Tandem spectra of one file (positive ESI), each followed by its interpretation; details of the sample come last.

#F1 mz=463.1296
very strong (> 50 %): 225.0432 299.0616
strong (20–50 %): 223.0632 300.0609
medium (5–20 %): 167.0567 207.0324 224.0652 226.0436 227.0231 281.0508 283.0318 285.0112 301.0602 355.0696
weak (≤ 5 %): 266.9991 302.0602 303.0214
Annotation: Ion formula C23H22F3N2O3S+; adduct and structure open. (p = 0.92). It comes off at 550 s.

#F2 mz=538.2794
very strong (> 50 %): 148.0050 [C4H6NO3S+]
strong (20–50 %): 395.2610 [C23H39O3S+] 411.2495 413.2689 484.2501 502.2652
medium (5–20 %): 149.9979 319.1996 359.2331 360.1944 375.2302 377.2534 396.2615 397.2660 412.2505 414.2652 485.2481 486.2527 520.2698 [C26H43NNaO6S+ (H2O lost)] 536.2592
weak (≤ 5 %): 362.0971 500.2416
Annotation: C26H45NO7S, [M+Na]+: Taurocholic acid or an isomer (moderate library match). O=S(=O)(O)CCNC(=O)CCC(C)C1CCC2C3C(O)CC4CC(O)CCC4(C)C3CC(O)C12C. (Lipids and lipid-like molecules > Steroids and steroid derivatives). It comes off at 384 s.

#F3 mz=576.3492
very strong (> 50 %): 183.1498 211.1458 223.1551 [C11H19N4O+] 251.1493
strong (20–50 %): 110.0737 178.1329 [C10H16N3+]
medium (5–20 %): 116.0721 184.1523 212.1479 224.1589 229.1556 [C14H19N3+•] 252.1511 326.2131 [C10H28N7O5+] 327.2078 461.2832 [C23H37N6O4+] 576.3495 [C28H46N7O6+ precursor]
weak (≤ 5 %): 138.0690 179.1419 [C12H19O+] 206.1332 245.1277 313.1455 433.2968
Annotation: Likely formula C28H45N7O6 ([M+H]+, ion C28H46N7O6+). Class: Polypeptides. (p = 0.99). It comes off at 256 s.
Candidates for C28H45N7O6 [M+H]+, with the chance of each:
- CC(C)CC(NC(=O)C1CCCN1C(=O)C(CC(C)C)NC(=O)C(N)Cc1cnc[nH]1)C(=O)N1CCCC1C(=O)O 13%
- CCC(C)C(NC(=O)C1CCCN1C(=O)C(NC(=O)C(N)Cc1cnc[nH]1)C(C)CC)C(=O)N1CCCC1C(=O)O (in silico) 4%
- CCC(C)C(NC(=O)C(N)Cc1cnc[nH]1)C(=O)N1CCCC1C(=O)NC(CC(C)C)C(=O)N1CCCC1C(=O)O (in silico) 3%
- something else 80%

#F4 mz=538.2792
very strong (> 50 %): 148.0053 [C4H6NO3S+]
strong (20–50 %): 395.2524 411.2526 413.2657 484.2478 502.2591
medium (5–20 %): 149.0066 359.2267 360.2403 377.2418 396.2554 412.2510 414.2680 [C22H40NO4S+] 485.2521 486.2355 503.2552 520.2700 [C26H43NNaO6S+ (H2O lost)] 522.2687 536.2623
weak (≤ 5 %): 150.0004 166.0895 241.0984
Annotation: [M+Na]+ of C26H45NO7S. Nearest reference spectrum Taurocholic acid, CC(CCC(=O)NCCS(=O)(=O)O)C1CCC2C3C(O)CC4CC(O)CCC4(C)C3CC(O)C12C; the fit is partial, so an isomer is as likely. Class: Steroids and steroid derivatives. It comes off at 478 s.

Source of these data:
Mass spectrometer: maXis
Method: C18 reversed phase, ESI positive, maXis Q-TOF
Run type: blank
Study: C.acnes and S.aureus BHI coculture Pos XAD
Tags: S. aureus, C. acnes, Coculture, skin microorganism
Repository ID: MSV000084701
